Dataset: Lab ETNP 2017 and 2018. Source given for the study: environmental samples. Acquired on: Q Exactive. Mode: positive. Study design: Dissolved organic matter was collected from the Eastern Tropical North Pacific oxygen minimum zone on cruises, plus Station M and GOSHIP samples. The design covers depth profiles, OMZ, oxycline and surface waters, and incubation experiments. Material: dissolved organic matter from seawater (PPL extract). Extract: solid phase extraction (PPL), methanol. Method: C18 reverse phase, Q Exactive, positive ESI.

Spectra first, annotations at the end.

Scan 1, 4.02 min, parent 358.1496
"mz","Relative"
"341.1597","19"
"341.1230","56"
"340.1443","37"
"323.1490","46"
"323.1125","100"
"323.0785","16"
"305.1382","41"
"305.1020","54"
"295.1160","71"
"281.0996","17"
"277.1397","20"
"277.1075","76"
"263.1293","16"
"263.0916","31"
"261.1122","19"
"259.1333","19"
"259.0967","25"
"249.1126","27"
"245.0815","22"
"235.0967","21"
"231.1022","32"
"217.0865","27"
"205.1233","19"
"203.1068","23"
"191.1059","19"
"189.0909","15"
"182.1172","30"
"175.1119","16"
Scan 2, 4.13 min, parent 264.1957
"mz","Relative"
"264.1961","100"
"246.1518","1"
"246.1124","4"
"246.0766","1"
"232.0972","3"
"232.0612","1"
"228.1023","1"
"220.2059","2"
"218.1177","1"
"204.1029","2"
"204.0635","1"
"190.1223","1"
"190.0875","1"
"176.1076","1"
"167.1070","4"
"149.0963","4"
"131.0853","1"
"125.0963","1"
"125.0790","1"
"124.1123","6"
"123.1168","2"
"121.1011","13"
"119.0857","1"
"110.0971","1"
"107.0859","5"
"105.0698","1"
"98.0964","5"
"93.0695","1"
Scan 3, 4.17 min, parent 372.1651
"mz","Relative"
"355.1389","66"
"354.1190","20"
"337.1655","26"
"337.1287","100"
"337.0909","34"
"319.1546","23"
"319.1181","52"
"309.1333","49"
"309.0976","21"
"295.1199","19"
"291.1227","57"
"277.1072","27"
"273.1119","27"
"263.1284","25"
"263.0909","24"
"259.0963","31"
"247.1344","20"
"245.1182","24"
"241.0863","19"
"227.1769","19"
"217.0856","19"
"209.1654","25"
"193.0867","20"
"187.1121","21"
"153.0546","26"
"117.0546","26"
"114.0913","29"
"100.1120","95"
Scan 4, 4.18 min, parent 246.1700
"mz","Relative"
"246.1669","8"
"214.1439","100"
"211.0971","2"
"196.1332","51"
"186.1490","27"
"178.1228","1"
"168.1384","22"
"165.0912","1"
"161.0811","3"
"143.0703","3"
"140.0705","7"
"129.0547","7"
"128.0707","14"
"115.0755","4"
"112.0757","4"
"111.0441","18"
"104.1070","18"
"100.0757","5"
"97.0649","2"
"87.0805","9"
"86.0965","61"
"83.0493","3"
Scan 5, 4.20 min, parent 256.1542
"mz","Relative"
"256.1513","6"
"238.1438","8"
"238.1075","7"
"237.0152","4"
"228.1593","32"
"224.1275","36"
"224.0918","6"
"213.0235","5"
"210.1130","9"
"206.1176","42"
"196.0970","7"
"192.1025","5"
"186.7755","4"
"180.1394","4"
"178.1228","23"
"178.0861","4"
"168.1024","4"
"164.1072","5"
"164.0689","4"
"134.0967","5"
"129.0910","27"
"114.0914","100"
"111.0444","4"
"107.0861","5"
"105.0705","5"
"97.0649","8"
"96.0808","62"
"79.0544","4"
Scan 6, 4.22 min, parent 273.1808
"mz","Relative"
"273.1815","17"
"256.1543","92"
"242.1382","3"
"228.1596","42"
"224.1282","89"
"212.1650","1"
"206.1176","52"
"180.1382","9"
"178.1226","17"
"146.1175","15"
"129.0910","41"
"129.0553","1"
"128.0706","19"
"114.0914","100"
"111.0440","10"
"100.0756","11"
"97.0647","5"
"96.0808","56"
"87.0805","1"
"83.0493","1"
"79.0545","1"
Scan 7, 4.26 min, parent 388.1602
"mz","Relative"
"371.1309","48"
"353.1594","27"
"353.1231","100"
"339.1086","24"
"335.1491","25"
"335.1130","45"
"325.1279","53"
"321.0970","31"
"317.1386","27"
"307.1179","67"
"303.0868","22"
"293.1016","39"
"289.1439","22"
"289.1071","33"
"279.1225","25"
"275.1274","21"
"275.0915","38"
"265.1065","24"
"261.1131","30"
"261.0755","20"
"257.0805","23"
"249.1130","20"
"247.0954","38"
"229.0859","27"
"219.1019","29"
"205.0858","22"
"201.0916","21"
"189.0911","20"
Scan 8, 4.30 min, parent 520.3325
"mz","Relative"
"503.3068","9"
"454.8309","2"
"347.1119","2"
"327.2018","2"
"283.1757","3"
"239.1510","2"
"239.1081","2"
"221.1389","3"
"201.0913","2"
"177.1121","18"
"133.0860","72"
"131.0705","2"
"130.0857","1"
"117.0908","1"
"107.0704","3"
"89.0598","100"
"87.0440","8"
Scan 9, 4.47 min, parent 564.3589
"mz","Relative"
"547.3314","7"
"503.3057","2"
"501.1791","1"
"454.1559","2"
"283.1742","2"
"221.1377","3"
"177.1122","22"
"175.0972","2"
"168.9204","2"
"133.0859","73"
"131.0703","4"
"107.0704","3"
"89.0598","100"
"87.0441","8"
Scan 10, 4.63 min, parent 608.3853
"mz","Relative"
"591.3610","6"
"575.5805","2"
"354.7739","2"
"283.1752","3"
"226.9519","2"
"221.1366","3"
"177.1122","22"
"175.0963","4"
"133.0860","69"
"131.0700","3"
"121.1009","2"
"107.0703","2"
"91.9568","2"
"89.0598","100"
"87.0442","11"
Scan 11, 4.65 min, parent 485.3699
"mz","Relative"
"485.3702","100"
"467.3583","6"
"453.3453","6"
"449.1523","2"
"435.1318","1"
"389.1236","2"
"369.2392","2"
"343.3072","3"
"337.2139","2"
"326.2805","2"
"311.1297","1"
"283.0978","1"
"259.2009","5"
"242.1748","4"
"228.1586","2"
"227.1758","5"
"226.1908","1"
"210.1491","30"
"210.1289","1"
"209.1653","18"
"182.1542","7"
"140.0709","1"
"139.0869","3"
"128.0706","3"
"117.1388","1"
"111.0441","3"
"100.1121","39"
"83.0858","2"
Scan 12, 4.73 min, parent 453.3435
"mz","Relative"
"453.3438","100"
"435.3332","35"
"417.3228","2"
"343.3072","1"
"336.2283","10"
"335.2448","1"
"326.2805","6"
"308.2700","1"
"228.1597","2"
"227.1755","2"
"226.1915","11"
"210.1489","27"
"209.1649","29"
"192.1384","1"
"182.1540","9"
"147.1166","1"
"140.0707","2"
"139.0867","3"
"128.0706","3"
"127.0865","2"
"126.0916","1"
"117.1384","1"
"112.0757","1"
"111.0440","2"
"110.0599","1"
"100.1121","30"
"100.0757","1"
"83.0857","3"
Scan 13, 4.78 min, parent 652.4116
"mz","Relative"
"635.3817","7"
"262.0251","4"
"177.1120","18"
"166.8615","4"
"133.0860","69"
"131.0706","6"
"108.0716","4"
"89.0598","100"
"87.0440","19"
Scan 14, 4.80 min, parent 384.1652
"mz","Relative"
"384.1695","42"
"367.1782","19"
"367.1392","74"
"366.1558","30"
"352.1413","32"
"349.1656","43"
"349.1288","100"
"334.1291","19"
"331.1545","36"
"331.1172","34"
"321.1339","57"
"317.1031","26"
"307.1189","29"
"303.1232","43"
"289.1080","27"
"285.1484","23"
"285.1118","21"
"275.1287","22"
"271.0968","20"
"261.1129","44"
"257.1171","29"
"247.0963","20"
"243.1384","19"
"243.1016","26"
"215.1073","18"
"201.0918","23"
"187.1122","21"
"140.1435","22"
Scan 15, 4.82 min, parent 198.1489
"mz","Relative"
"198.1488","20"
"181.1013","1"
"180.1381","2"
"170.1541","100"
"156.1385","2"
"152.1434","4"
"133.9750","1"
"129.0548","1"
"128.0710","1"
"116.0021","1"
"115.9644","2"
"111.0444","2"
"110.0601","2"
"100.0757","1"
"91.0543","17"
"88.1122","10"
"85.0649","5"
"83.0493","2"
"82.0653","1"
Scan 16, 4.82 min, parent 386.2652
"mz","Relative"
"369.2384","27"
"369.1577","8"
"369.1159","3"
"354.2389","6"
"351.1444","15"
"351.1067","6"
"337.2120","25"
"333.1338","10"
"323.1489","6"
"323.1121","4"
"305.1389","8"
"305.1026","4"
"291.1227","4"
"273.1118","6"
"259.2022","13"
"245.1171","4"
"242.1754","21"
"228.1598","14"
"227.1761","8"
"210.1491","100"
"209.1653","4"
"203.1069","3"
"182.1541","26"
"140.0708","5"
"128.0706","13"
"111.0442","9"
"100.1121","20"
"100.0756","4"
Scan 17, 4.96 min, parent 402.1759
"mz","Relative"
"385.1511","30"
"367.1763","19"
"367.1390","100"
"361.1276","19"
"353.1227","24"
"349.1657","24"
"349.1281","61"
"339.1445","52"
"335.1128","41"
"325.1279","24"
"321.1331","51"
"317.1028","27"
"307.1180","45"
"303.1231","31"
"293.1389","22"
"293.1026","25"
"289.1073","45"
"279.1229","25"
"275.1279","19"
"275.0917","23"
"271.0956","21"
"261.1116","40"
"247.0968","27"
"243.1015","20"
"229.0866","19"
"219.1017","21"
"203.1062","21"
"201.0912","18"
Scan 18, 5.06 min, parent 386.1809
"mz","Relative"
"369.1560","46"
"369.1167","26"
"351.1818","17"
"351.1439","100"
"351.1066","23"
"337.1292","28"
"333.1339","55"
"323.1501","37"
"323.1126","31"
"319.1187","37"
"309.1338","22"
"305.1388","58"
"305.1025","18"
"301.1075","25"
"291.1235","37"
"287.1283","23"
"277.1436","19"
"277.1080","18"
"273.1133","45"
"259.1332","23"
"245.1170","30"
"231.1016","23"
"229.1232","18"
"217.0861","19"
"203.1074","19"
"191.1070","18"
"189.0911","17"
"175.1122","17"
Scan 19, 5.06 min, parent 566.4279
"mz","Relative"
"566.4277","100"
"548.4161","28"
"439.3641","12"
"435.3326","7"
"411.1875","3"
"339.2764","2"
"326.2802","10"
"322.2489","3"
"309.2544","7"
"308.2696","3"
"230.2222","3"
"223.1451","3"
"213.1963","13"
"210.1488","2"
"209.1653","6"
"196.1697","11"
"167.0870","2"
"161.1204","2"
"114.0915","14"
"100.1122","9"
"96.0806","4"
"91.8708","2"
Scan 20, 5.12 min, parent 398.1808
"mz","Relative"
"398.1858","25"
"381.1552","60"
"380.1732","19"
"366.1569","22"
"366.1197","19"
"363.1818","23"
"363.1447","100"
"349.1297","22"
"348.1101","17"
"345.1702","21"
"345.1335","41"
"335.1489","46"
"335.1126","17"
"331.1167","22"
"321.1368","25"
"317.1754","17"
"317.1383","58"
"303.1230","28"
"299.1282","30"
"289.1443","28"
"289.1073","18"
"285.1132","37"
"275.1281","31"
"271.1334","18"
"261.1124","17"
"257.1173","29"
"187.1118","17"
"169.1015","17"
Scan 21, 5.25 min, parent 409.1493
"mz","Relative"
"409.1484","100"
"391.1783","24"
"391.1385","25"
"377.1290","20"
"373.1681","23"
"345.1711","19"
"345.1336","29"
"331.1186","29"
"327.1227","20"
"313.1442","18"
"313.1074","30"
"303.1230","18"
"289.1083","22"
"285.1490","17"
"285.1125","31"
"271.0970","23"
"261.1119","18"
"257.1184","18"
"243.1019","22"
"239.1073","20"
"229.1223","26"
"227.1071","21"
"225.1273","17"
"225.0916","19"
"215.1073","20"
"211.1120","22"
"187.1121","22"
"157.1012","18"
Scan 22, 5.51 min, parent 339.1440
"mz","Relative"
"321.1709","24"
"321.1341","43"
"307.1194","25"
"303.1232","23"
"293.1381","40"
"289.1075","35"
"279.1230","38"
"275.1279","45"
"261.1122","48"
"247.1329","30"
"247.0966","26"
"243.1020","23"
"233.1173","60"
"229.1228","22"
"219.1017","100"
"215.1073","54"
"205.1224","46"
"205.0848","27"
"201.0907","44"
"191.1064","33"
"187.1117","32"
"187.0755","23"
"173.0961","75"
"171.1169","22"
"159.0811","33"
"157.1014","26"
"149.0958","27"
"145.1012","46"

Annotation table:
1 (358.1496): Composition C16H24NO8+; not identified further.
Annotated peaks: 341.1230 C16H21O8+ loss of NH3 | 323.1125 C16H19O7+ loss of H2O + NH3 | 305.1020 C16H17O6+ loss of 2 H2O + NH3 | 277.1075 C15H17O5+ loss of CH7NO3 | 263.0916 C14H15O5+ loss of C2H9NO3 | 261.1122 C15H17O4+ loss of CH7NO4 | 259.0967 C15H15O4+ loss of CH9NO4 | 249.1126 C14H17O4+ | 245.0815 C14H13O4+ | 235.0967 C13H15O4+ | 231.1022 C14H15O3+ | 217.0865 C13H13O3+ | 205.1233 C13H17O2+ | 203.1068 C13H15O2+ | 191.1059 C12H15O2+ | 189.0909 C12H13O2+ | 182.1172 C10H16NO2+ | 175.1119 C12H15O+
2 (264.1957): Composition C16H26NO2+; not identified further.
Annotated peaks: 264.1961 precursor | 220.2059 C15H26N+ loss of CO2 | 190.1223 C12H16NO+ loss of C4H10O | 176.1076 C11H14NO+ loss of C5H12O | 167.1070 C10H15O2+ loss of C6H11N | 149.0963 C10H13O+ | 131.0853 C10H11+ | 125.0963 C8H13O+ | 124.1123 C8H14N+ | 123.1168 C9H15+ | 121.1011 C9H13+ | 119.0857 C9H11+ | 110.0971 C7H12N+ | 107.0859 C8H11+ | 105.0698 C8H9+ | 98.0964 C6H12N+ | 93.0695 C7H9+
3 (372.1651): Composition C17H26NO8+; not identified further.
Annotated peaks: 355.1389 C17H23O8+ loss of NH3 | 337.1287 C17H21O7+ loss of H2O + NH3 | 319.1181 C17H19O6+ loss of 2 H2O + NH3 | 309.1333 C16H21O6+ loss of CH5NO2 | 309.0976 C15H17O7+ loss of C2H9NO | 291.1227 C16H19O5+ loss of CH7NO3 | 277.1072 C15H17O5+ loss of C2H9NO3 | 273.1119 C16H17O4+ loss of CH9NO4 | 263.1284 C15H19O4+ | 263.0909 C14H15O5+ | 259.0963 C15H15O4+ | 245.1182 C15H17O3+ | 241.0863 C15H13O3+ | 193.0867 C11H13O3+ | 187.1121 C13H15O+ | 153.0546 C8H9O3+ | 117.0546 C5H9O3+
4 (246.1700): Composition C12H24NO4+; not identified further.
Annotated peaks: 214.1439 C11H20NO3+ loss of CH4O | 196.1332 C11H18NO2+ loss of CH6O2 | 186.1490 C10H20NO2+ loss of C2H4O2 | 168.1384 C10H18NO+ loss of C2H6O3 | 129.0547 C6H9O3+ | 128.0707 C6H10NO2+ | 115.0755 C6H11O2+ | 112.0757 C6H10NO+ | 111.0441 C6H7O2+ | 104.1070 C5H14NO+ | 100.0757 C5H10NO+ | 87.0805 C5H11O+ | 86.0965 C5H12N+
5 (256.1542): Composition C13H22NO4+; not identified further.
Annotated peaks: 238.1438 C13H20NO3+ loss of H2O | 228.1593 C12H22NO3+ loss of CO | 224.1275 C12H18NO3+ loss of CH4O | 210.1130 C11H16NO3+ loss of C2H6O | 206.1176 C12H16NO2+ loss of CH6O2 | 196.0970 C10H14NO3+ loss of C3H8O | 192.1025 C11H14NO2+ loss of C2H8O2 | 178.1228 C11H16NO+ loss of C2H6O3 | 178.0861 C10H12NO2+ loss of C3H10O2 | 168.1024 C9H14NO2+ loss of C4H8O2 | 164.1072 C10H14NO+ loss of C3H8O3 | 134.0967 C9H12N+ | 129.0910 C7H13O2+ | 114.0914 C6H12NO+ | 111.0444 C6H7O2+ | 107.0861 C8H11+ | 105.0705 C8H9+ | 97.0649 C6H9O+ | 96.0808 C6H10N+ | 79.0544 C6H7+
6 (273.1808): Likely formula C13H24N2O4 ([M+H]+, ion C13H25N2O4+). Class: Fatty Acyls.
Chance of each structure for C13H24N2O4 [M+H]+: 19% COC(=O)CCCCCNC(=O)CCCCC(N)=O (in silico) | 81% none of these
Annotated peaks: 273.1815 precursor | 256.1543 C13H22NO4+ loss of NH3 | 228.1596 C12H22NO3+ loss of CH3NO | 224.1282 C12H18NO3+ loss of CH7NO | 206.1176 C12H16NO2+ loss of CH9NO2 | 180.1382 C11H18NO+ loss of C2H7NO3 | 178.1226 C11H16NO+ loss of C2H9NO3 | 146.1175 C7H16NO2+ | 129.0910 C7H13O2+ | 128.0706 C6H10NO2+ | 114.0914 C6H12NO+ | 111.0440 C6H7O2+ | 100.0756 C5H10NO+ | 97.0647 C6H9O+ | 96.0808 C6H10N+
7 (388.1602): Likely formula C17H22O9 ([M+NH4]+, ion C17H26NO9+). Class: Prenol lipids.
Annotated peaks: 353.1231 C17H21O8+ loss of H2O + NH3 | 335.1130 C17H19O7+ loss of 2 H2O + NH3 | 325.1279 C16H21O7+ loss of CH5NO2 | 321.0970 C16H17O7+ loss of CH9NO2 | 307.1179 C16H19O6+ loss of CH7NO3 | 303.0868 C16H15O6+ loss of CH11NO3 | 293.1016 C15H17O6+ loss of C2H9NO3 | 289.1071 C16H17O5+ loss of CH9NO4 | 279.1225 C15H19O5+ | 275.1274 C16H19O4+ | 275.0915 C15H15O5+ | 265.1065 C14H17O5+ | 261.1131 C15H17O4+ | 261.0755 C14H13O5+ | 257.0805 C15H13O4+ | 249.1130 C14H17O4+ | 229.0859 C14H13O3+ | 219.1019 C13H15O3+ | 205.0858 C12H13O3+ | 201.0916 C13H13O2+ | 189.0911 C12H13O2+
8 (520.3325): Neutral formula C22H46O12 ([M+NH4]+); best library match undecaethylene glycol, SMILES C(COCCOCCOCCO)OCCOCCOCCOCCOCCOCCOCCO. Class: Organic oxygen compounds / Organooxygen compounds.
Annotated peaks: 503.3068 C22H47O12+ loss of NH3 | 221.1389 C10H21O5+ (piece *CCOCCOCCOCCOCCO) | 177.1121 C8H17O4+ (piece *CCOCCOCCOCCO) | 133.0860 C6H13O3+ (piece *CCOCCOCCO) | 131.0705 C6H11O3+ | 89.0598 C4H9O2+ (piece *CCOCCO) | 87.0440 C4H7O2+
9 (564.3589): Level 2: dodecaethylene glycol | C24H50O13 | [M+NH4]+ | OCCOCCOCCOCCOCCOCCOCCOCCOCCOCCOCCOCCO. Compound class: Organic oxygen compounds > Organooxygen compounds.
Annotated peaks: 547.3314 C24H51O13+ loss of NH3 | 503.3057 C22H47O12+ (piece *OCCOCCOCCOCCOCCOCCOCCOCCOCCOCCOCCO) | 221.1377 C10H21O5+ (piece *CCOCCOCCOCCOCCO) | 177.1122 C8H17O4+ (piece *CCOCCOCCOCCO) | 175.0972 C8H15O4+ | 133.0859 C6H13O3+ (piece *CCOCCOCCO) | 131.0703 C6H11O3+ | 89.0598 C4H9O2+ (piece *CCOCCO) | 87.0441 C4H7O2+
10 (608.3853): Formula C26H54O14, ion [M+NH4]+. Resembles HO-PEG13-OH (O(CCO)CCOCCOCCOCCOCCOCCOCCOCCOCCOCCOCCOCCO) but not peak for peak; possibly an isomer.
Annotated peaks: 177.1122 C8H17O4+ | 133.0860 C6H13O3+ | 89.0598 C4H9O2+ | 87.0442 C4H7O2+
11 (485.3699): Likely formula C25H48N4O5 ([M+H]+, ion C25H49N4O5+). Class: Carboxylic acids and derivatives.
Annotated peaks: 485.3702 precursor | 467.3583 C25H47N4O4+ loss of H2O | 343.3072 C18H39N4O2+ | 326.2805 C18H36N3O2+ | 259.2009 C13H27N2O3+ | 242.1748 C13H24NO3+ | 228.1586 C12H22NO3+ | 227.1758 C12H23N2O2+ | 210.1491 C12H20NO2+ | 209.1653 C12H21N2O+ | 182.1542 C11H20NO+ | 139.0869 C7H11N2O+ | 128.0706 C6H10NO2+ | 111.0441 C6H7O2+ | 100.1121 C6H14N+ | 83.0858 C6H11+
12 (453.3435): Composition C24H45N4O4+; not identified further. Class: Lactams.
Annotated peaks: 453.3438 precursor | 435.3332 C24H43N4O3+ loss of H2O | 417.3228 C24H41N4O2+ loss of 2 H2O | 336.2283 C18H30N3O3+ | 335.2448 C18H31N4O2+ | 326.2805 C18H36N3O2+ | 228.1597 C12H22NO3+ | 227.1755 C12H23N2O2+ | 226.1915 C12H24N3O+ | 210.1489 C12H20NO2+ | 209.1649 C12H21N2O+ | 182.1540 C11H20NO+ | 140.0707 C7H10NO2+ | 139.0867 C7H11N2O+ | 128.0706 C6H10NO2+ | 127.0865 C6H11N2O+ | 111.0440 C6H7O2+ | 100.1121 C6H14N+ | 83.0857 C6H11+
13 (652.4116): [M+NH4]+ of C28H58O15. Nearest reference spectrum HO-PEG14-OH, OCCOCCOCCOCCOCCOCCOCCOCCOCCOCCOCCOCCOCCOCCO; the fit is partial, so an isomer is as likely.
Annotated peaks: 177.1120 C8H17O4+ | 133.0860 C6H13O3+ | 131.0706 C6H11O3+ | 89.0598 C4H9O2+ | 87.0440 C4H7O2+
14 (384.1652): Composition C18H26NO8+; not identified further.
Annotated peaks: 384.1695 precursor | 367.1392 C18H23O8+ loss of NH3 | 366.1558 C18H24NO7+ loss of H2O | 349.1288 C18H21O7+ loss of H2O + NH3 | 334.1291 C17H20NO6+ loss of CH6O2 | 331.1172 C18H19O6+ loss of 2 H2O + NH3 | 321.1339 C17H21O6+ loss of CH5NO2 | 303.1232 C17H19O5+ loss of CH7NO3 | 289.1080 C16H17O5+ loss of C2H9NO3 | 285.1118 C17H17O4+ loss of CH9NO4 | 275.1287 C16H19O4+ | 271.0968 C16H15O4+ | 261.1129 C15H17O4+ | 257.1171 C16H17O3+ | 247.0963 C14H15O4+ | 243.1384 C16H19O2+ | 243.1016 C15H15O3+ | 215.1073 C14H15O2+ | 201.0918 C13H13O2+ | 187.1122 C13H15O+
15 (198.1489): Composition C11H20NO2+; not identified further.
Annotated peaks: 198.1488 precursor | 170.1541 C10H20NO+ loss of CO | 91.0543 C7H7+ | 88.1122 C5H14N+ | 85.0649 C5H9O+
16 (386.2652): Likely formula C19H35N3O5 ([M+H]+, ion C19H36N3O5+).
Annotated peaks: 369.2384 C19H33N2O5+ loss of NH3 | 354.2389 C18H32N3O4+ loss of CH4O | 337.2120 C18H29N2O4+ loss of CH7NO | 259.2022 C13H27N2O3+ | 242.1754 C13H24NO3+ | 228.1598 C12H22NO3+ | 227.1761 C12H23N2O2+ | 210.1491 C12H20NO2+ | 182.1541 C11H20NO+ | 140.0708 C7H10NO2+ | 128.0706 C6H10NO2+ | 111.0442 C6H7O2+ | 100.1121 C6H14N+
17 (402.1759): Likely formula C18H24O9 ([M+NH4]+, ion C18H28NO9+).
Annotated peaks: 367.1390 C18H23O8+ loss of H2O + NH3 | 353.1227 C17H21O8+ loss of CH7NO | 349.1281 C18H21O7+ loss of 2 H2O + NH3 | 339.1445 C17H23O7+ loss of CH5NO2 | 335.1128 C17H19O7+ loss of CH9NO2 | 325.1279 C16H21O7+ loss of C2H7NO2 | 321.1331 C17H21O6+ loss of CH7NO3 | 317.1028 C17H17O6+ loss of CH11NO3 | 307.1180 C16H19O6+ loss of C2H9NO3 | 303.1231 C17H19O5+ loss of CH9NO4 | 293.1389 C16H21O5+ | 293.1026 C15H17O6+ | 289.1073 C16H17O5+ | 279.1229 C15H19O5+ | 275.1279 C16H19O4+ | 275.0917 C15H15O5+ | 271.0956 C16H15O4+ | 261.1116 C15H17O4+ | 243.1015 C15H15O3+ | 219.1017 C13H15O3+ | 203.1062 C13H15O2+ | 201.0912 C13H13O2+
18 (386.1809): Likely formula C18H24O8 ([M+NH4]+, ion C18H28NO8+).
Annotated peaks: 351.1439 C18H23O7+ loss of H2O + NH3 | 337.1292 C17H21O7+ loss of CH7NO | 333.1339 C18H21O6+ loss of 2 H2O + NH3 | 323.1126 C16H19O7+ loss of C2H9NO | 319.1187 C17H19O6+ loss of CH9NO2 | 309.1338 C16H21O6+ loss of C2H7NO2 | 305.1388 C17H21O5+ loss of CH7NO3 | 305.1025 C16H17O6+ loss of C2H11NO2 | 301.1075 C17H17O5+ loss of CH11NO3 | 291.1235 C16H19O5+ loss of C2H9NO3 | 287.1283 C17H19O4+ loss of CH9NO4 | 277.1436 C16H21O4+ | 277.1080 C15H17O5+ | 259.1332 C16H19O3+ | 245.1170 C15H17O3+ | 229.1232 C15H17O2+ | 203.1074 C13H15O2+ | 191.1070 C12H15O2+ | 189.0911 C12H13O2+ | 175.1122 C12H15O+
19 (566.4279): Likely formula C30H55N5O5 ([M+H]+, ion C30H56N5O5+). Class: Lactams.
Annotated peaks: 566.4277 precursor | 548.4161 C30H54N5O4+ loss of H2O | 439.3641 C24H47N4O3+ | 435.3326 C24H43N4O3+ | 339.2764 C18H35N4O2+ | 326.2802 C18H36N3O2+ | 322.2489 C18H32N3O2+ | 309.2544 C18H33N2O2+ | 308.2696 C18H34N3O+ | 230.2222 C12H28N3O+ | 223.1451 C12H19N2O2+ | 213.1963 C12H25N2O+ | 210.1488 C12H20NO2+ | 209.1653 C12H21N2O+ | 196.1697 C12H22NO+ | 114.0915 C6H12NO+ | 100.1122 C6H14N+ | 96.0806 C6H10N+
20 (398.1808): Likely formula C19H24O8 ([M+NH4]+, ion C19H28NO8+).
Annotated peaks: 398.1858 precursor | 381.1552 C19H25O8+ loss of NH3 | 363.1447 C19H23O7+ loss of H2O + NH3 | 345.1335 C19H21O6+ loss of 2 H2O + NH3 | 335.1489 C18H23O6+ loss of CH5NO2 | 335.1126 C17H19O7+ loss of C2H9NO | 317.1383 C18H21O5+ loss of CH7NO3 | 303.1230 C17H19O5+ loss of C2H9NO3 | 299.1282 C18H19O4+ loss of CH9NO4 | 289.1443 C17H21O4+ | 289.1073 C16H17O5+ | 285.1132 C17H17O4+ | 275.1281 C16H19O4+ | 271.1334 C17H19O3+ | 261.1124 C15H17O4+ | 257.1173 C16H17O3+ | 187.1118 C13H15O+ | 169.1015 C13H13+
21 (409.1493): Likely formula C20H24O9 ([M+H]+, ion C20H25O9+).
Chance of each structure for C20H24O9 [M+H]+: 11% Eurycomanone, C=C1C(O)C2(O)OCC34C(CC5C(C)=CC(=O)C(O)C5(C)C23)OC(=O)C(O)C14O | 4% COC(=O)C(C)C1OC(=O)C=C2C1C(O)C1OC(=O)C3(C)C(O)C4OC4C2(C)C13 (in silico) | 85% none of these
Annotated peaks: 409.1484 precursor | 391.1385 C20H23O8+ loss of H2O | 345.1336 C19H21O6+ loss of CH2O2 + H2O | 331.1186 C18H19O6+ loss of C2H6O3 | 327.1227 C19H19O5+ loss of CH6O4 | 313.1442 C19H21O4+ loss of CH4O5 | 313.1074 C18H17O5+ loss of C2H8O4 | 303.1230 C17H19O5+ | 285.1490 C18H21O3+ | 285.1125 C17H17O4+ | 271.0970 C16H15O4+ | 261.1119 C15H17O4+ | 243.1019 C15H15O3+ | 239.1073 C16H15O2+ | 229.1223 C15H17O2+ | 227.1071 C15H15O2+ | 225.1273 C16H17O+ | 225.0916 C15H13O2+ | 215.1073 C14H15O2+ | 211.1120 C15H15O+ | 187.1121 C13H15O+ | 157.1012 C12H13+
22 (339.1440): Likely formula C17H22O7 ([M+H]+, ion C17H23O7+).
Annotated peaks: 321.1341 C17H21O6+ loss of H2O | 303.1232 C17H19O5+ loss of 2 H2O | 293.1381 C16H21O5+ loss of CH2O2 | 289.1075 C16H17O5+ loss of CH6O2 | 279.1230 C15H19O5+ loss of C2H4O2 | 275.1279 C16H19O4+ loss of CH2O2 + H2O | 261.1122 C15H17O4+ loss of C2H6O3 | 247.1329 C15H19O3+ loss of C2H4O4 | 247.0966 C14H15O4+ loss of C3H8O3 | 243.1020 C15H15O3+ loss of C2H8O4 | 233.1173 C14H17O3+ | 229.1228 C15H17O2+ | 219.1017 C13H15O3+ | 215.1073 C14H15O2+ | 205.1224 C13H17O2+ | 201.0907 C13H13O2+ | 191.1064 C12H15O2+ | 187.1117 C13H15O+ | 187.0755 C12H11O2+ | 173.0961 C12H13O+ | 171.1169 C13H15+ | 159.0811 C11H11O+ | 157.1014 C12H13+ | 149.0958 C10H13O+ | 145.1012 C11H13+
